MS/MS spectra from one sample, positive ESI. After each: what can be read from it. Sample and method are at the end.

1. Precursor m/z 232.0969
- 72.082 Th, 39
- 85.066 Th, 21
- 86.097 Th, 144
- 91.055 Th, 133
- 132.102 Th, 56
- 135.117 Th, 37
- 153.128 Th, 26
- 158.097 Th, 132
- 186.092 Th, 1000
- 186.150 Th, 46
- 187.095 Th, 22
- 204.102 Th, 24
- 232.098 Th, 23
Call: The ion is C13H14NO3+. (p = 0.99). Retention 11.5 min.
Assigned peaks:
  91.055: C7H7+
  158.097: C11H12N+
  186.092: C12H12NO+
  232.098: precursor

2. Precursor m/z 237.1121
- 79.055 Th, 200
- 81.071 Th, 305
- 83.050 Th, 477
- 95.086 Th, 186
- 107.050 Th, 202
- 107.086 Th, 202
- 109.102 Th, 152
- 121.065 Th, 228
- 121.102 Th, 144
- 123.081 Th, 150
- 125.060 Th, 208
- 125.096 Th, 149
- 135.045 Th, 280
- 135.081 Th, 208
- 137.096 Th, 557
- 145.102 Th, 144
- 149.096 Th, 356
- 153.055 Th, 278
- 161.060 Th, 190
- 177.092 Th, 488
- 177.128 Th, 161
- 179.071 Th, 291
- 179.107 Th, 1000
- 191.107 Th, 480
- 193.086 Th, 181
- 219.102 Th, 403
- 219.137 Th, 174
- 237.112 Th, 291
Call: Ion C13H17O4+, likely [M+H]+ of C13H16O4; structure open. (p = 0.75). Retention 11.5 min.
Assigned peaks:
  79.055: C6H7+
  81.071: C6H9+
  83.050: C5H7O+
  95.086: C7H11+
  107.050: C7H7O+
  107.086: C8H11+
  109.102: C8H13+
  121.065: C8H9O+
  121.102: C9H13+
  123.081: C8H11O+
  125.060: C7H9O2+
  125.096: C8H13O+
  135.045: C8H7O2+
  135.081: C9H11O+
  137.096: C9H13O+
  145.102: C11H13+
  149.096: C10H13O+
  153.055: C8H9O3+
  161.060: C10H9O2+
  177.092: C11H13O2+
  179.071: C10H11O3+
  179.107: C11H15O2+
  191.107: C12H15O2+
  193.086: C11H13O3+
  219.102: C13H15O3+
  237.112: precursor
Chance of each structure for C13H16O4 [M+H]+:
  CC1(C)CC(=O)C2=C(C1)OC1OC(=O)CC21C 0.17
  CC1(C)CC(=O)C2=C(C1)OC1(C)OC(=O)CC21 0.07
  something else 0.76

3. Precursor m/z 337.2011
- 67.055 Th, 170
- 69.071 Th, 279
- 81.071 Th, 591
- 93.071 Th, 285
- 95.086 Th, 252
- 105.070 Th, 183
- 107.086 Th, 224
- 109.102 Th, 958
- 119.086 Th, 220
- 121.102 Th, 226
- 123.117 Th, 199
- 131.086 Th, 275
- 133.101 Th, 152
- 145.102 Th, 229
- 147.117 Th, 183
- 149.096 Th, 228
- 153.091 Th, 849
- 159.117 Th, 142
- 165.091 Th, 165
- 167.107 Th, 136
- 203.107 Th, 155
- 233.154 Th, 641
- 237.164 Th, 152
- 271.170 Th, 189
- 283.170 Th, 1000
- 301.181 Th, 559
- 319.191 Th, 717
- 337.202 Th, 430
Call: The ion is C19H29O5+. (p = 0.98). Retention 11.5 min.
Assigned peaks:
  67.055: C5H7+
  69.071: C5H9+
  81.071: C6H9+
  93.071: C7H9+
  95.086: C7H11+
  105.070: C8H9+
  107.086: C8H11+
  109.102: C8H13+
  119.086: C9H11+
  121.102: C9H13+
  123.117: C9H15+
  131.086: C10H11+
  133.101: C10H13+
  145.102: C11H13+
  147.117: C11H15+
  149.096: C10H13O+
  153.091: C9H13O2+
  159.117: C12H15+
  165.091: C10H13O2+
  167.107: C10H15O2+
  203.107: C13H15O2+
  233.154: C15H21O2+
  237.164: C18H21+
  271.170: C18H23O2+
  283.170: C19H23O2+
  301.181: C19H25O3+
  319.191: C19H27O4+
  337.202: precursor

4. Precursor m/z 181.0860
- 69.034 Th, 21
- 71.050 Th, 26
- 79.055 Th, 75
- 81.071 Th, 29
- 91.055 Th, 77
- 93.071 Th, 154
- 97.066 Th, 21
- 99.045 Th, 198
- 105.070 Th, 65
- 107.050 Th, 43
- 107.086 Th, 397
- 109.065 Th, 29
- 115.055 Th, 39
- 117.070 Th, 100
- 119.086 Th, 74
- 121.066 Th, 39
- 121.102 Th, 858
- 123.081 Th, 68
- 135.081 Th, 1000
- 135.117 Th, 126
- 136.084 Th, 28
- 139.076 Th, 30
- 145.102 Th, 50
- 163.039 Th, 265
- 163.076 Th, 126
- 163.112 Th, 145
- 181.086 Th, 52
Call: The ion is C10H13O3+. (p = 1.00). Retention 11.5 min.
Assigned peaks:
  79.055: C6H7+
  91.055: C7H7+
  93.071: C7H9+
  99.045: C5H7O2+
  105.070: C8H9+
  107.050: C7H7O+
  107.086: C8H11+
  117.070: C9H9+
  119.086: C9H11+
  123.081: C8H11O+
  135.081: C9H11O+
  163.076: C10H11O2+
  181.086: precursor

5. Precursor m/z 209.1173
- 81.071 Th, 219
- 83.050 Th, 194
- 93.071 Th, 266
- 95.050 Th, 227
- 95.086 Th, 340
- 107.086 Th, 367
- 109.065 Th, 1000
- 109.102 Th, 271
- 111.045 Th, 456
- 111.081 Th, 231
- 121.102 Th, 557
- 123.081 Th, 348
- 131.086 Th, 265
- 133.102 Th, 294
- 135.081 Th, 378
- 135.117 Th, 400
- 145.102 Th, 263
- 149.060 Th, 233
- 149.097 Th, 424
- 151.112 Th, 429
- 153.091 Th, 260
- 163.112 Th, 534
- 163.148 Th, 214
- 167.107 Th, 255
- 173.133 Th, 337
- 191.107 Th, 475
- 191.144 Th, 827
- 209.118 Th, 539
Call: The ion is C12H17O3+. (p = 0.99). Retention 11.5 min.
Assigned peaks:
  81.071: C6H9+
  83.050: C5H7O+
  93.071: C7H9+
  95.050: C6H7O+
  95.086: C7H11+
  107.086: C8H11+
  109.065: C7H9O+
  109.102: C8H13+
  111.045: C6H7O2+
  111.081: C7H11O+
  121.102: C9H13+
  123.081: C8H11O+
  131.086: C10H11+
  133.102: C10H13+
  135.081: C9H11O+
  135.117: C10H15+
  145.102: C11H13+
  149.060: C9H9O2+
  149.097: C10H13O+
  151.112: C10H15O+
  153.091: C9H13O2+
  163.112: C11H15O+
  167.107: C10H15O2+
  191.107: C12H15O2+
  209.118: precursor

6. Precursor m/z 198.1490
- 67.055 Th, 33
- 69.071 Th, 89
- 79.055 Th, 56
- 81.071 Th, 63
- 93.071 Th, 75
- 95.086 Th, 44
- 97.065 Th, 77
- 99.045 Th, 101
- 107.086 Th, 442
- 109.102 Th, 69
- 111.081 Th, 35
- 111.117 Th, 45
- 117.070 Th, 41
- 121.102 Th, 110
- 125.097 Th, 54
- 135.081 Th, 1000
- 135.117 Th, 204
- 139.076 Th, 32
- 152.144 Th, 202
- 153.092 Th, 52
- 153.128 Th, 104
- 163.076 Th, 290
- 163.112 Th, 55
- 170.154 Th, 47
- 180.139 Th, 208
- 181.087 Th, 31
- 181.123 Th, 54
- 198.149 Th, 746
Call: The ion is C11H20NO2+. (p = 0.97). Retention 11.5 min.
Assigned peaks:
  69.071: C5H9+
  79.055: C6H7+
  81.071: C6H9+
  93.071: C7H9+
  95.086: C7H11+
  97.065: C6H9O+
  99.045: C5H7O2+
  107.086: C8H11+
  109.102: C8H13+
  111.117: C8H15+
  117.070: C9H9+
  121.102: C9H13+
  125.097: C8H13O+
  135.081: C9H11O+
  135.117: C10H15+
  152.144: C10H18N+
  153.092: C9H13O2+
  153.128: C10H17O+
  163.112: C11H15O+
  170.154: C10H20NO+
  180.139: C11H18NO+
  181.123: C11H17O2+
  198.149: precursor

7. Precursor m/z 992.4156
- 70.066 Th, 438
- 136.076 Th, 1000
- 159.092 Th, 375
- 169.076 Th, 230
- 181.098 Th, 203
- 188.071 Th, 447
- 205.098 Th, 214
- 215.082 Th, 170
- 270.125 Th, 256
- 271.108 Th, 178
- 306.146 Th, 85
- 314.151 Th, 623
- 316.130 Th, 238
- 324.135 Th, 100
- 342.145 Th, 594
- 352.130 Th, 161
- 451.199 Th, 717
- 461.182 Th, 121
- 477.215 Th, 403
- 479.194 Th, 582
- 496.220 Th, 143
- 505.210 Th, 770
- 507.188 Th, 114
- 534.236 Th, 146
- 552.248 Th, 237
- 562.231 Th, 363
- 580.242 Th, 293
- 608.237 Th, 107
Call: Level 3: C50H57N9O13 | [M+H]+ | Legumenin or isomer | CC(C)C1NC(=O)C2NC(=O)C(Cc3ccc(O)cc3)NC(=O)C3CCCN3C(=O)C3CC(Oc4ccc(cc4)CC(NC1=O)C(=O)NC(C(C)O)C(=O)NC(C(=O)O)Cc1cn2c2ccccc12)C(=O)N3. Retention 11.5 min.
Assigned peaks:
  70.066: C4H8N+
  136.076: C8H10NO+
  159.092: C10H11N2+
  169.076: C11H9N2+
  181.098: C9H13N2O2+
  188.071: C11H10NO2+
  205.098: C11H13N2O2+
  270.125: C15H16N3O2+
  306.146: C15H20N3O4+
  314.151: C17H20N3O3+
  316.130: C16H18N3O4+

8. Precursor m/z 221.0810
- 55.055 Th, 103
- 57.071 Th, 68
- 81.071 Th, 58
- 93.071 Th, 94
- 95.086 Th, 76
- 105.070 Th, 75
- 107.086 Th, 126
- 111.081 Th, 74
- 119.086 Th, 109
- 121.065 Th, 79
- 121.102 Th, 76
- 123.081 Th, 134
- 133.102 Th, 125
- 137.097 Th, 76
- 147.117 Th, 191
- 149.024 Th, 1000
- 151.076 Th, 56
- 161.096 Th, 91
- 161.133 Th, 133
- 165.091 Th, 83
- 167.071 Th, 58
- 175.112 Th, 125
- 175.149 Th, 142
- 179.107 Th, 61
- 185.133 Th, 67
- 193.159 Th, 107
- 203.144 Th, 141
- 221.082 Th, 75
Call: The ion is C12H13O4+. (p = 0.98). Retention 11.6 min.
Assigned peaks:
  55.055: C4H7+
  57.071: C4H9+
  81.071: C6H9+
  93.071: C7H9+
  105.070: C8H9+
  107.086: C8H11+
  119.086: C9H11+
  121.065: C8H9O+
  121.102: C9H13+
  123.081: C8H11O+
  133.102: C10H13+
  137.097: C9H13O+
  149.024: C8H5O3+
  151.076: C9H11O2+
  165.091: C10H13O2+
  167.071: C9H11O3+
  221.082: precursor

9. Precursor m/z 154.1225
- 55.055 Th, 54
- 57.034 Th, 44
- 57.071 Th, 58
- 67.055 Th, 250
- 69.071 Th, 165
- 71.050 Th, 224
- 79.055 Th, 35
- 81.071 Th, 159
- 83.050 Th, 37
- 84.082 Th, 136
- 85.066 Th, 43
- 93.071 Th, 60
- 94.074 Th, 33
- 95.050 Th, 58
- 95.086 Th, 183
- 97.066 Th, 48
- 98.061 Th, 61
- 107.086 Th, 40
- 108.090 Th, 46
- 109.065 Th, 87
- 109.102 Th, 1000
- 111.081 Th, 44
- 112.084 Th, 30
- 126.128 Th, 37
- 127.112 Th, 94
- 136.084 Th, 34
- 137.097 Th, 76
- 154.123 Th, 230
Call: The ion is C9H16NO+. (p = 0.99). Retention 11.5 min.
Assigned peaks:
  55.055: C4H7+
  57.034: C3H5O+
  57.071: C4H9+
  67.055: C5H7+
  69.071: C5H9+
  71.050: C4H7O+
  81.071: C6H9+
  84.082: C5H10N+
  85.066: C5H9O+
  93.071: C7H9+
  95.050: C6H7O+
  95.086: C7H11+
  97.066: C6H9O+
  98.061: C5H8NO+
  109.065: C7H9O+
  109.102: C8H13+
  111.081: C7H11O+
  127.112: C8H15O+
  137.097: C9H13O+
  154.123: precursor

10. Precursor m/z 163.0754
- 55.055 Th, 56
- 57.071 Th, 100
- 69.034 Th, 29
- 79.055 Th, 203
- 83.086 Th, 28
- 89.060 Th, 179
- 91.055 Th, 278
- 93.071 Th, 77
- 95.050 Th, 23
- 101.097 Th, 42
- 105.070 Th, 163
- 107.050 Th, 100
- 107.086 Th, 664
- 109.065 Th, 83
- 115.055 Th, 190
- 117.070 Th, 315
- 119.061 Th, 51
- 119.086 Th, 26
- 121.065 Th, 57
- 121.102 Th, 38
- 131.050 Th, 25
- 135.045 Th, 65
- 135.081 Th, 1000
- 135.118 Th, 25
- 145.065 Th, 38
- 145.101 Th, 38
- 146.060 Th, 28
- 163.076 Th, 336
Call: The ion is C10H11O2+. (p = 1.00). Retention 11.5 min.
Assigned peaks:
  55.055: C4H7+
  79.055: C6H7+
  91.055: C7H7+
  93.071: C7H9+
  105.070: C8H9+
  107.050: C7H7O+
  107.086: C8H11+
  109.065: C7H9O+
  115.055: C9H7+
  117.070: C9H9+
  121.065: C8H9O+
  135.045: C8H7O2+
  135.081: C9H11O+
  163.076: precursor

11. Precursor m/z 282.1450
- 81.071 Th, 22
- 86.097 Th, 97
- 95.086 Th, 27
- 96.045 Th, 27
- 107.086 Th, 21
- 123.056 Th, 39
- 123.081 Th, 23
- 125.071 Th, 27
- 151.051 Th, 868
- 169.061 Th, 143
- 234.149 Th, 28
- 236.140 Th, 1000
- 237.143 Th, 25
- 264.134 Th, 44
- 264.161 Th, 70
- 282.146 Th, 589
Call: Ion C13H20N3O4+, likely [M+H]+ of C13H19N3O4; structure open. Likely class: Carboxylic acids and derivatives. (p = 0.97). Retention 11.6 min.
Assigned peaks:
  86.097: C5H12N+
  151.051: C7H7N2O2+
  169.061: C7H9N2O3+
  236.140: C12H18N3O2+
  282.146: precursor
Chance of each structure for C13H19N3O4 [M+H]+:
  CCC(C)C(NC(=O)c1cc(N)cc(N)c1O)C(=O)O (in silico) 0.12
  something else 0.88

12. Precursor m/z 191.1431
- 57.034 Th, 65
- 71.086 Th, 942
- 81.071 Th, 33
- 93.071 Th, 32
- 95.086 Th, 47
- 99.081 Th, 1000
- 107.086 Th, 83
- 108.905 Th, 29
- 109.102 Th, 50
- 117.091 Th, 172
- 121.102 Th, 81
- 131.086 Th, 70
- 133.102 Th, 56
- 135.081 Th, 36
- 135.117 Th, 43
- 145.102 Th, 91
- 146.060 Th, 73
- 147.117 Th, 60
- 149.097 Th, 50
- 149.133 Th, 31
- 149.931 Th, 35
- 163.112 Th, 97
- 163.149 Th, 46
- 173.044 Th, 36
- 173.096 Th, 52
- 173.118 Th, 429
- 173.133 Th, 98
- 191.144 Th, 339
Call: The ion is C13H19O+. (p = 0.97). Retention 11.6 min.
Assigned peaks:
  57.034: C3H5O+
  71.086: C5H11+
  95.086: C7H11+
  99.081: C6H11O+
  107.086: C8H11+
  109.102: C8H13+
  121.102: C9H13+
  131.086: C10H11+
  133.102: C10H13+
  135.117: C10H15+
  145.102: C11H13+
  147.117: C11H15+
  149.097: C10H13O+
  163.112: C11H15O+
  163.149: C12H19+
  173.133: C13H17+
  191.144: precursor

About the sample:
Sample origin: Mus musculus
Mass spectrometer: Q-Exactive
Study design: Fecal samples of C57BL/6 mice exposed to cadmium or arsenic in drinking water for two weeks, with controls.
Material: feces
Method: nanoLC Q-Exactive positive DDA
Medium: drinking water
Time: 2 weeks exposure
Strain: C57BL/6
Dataset: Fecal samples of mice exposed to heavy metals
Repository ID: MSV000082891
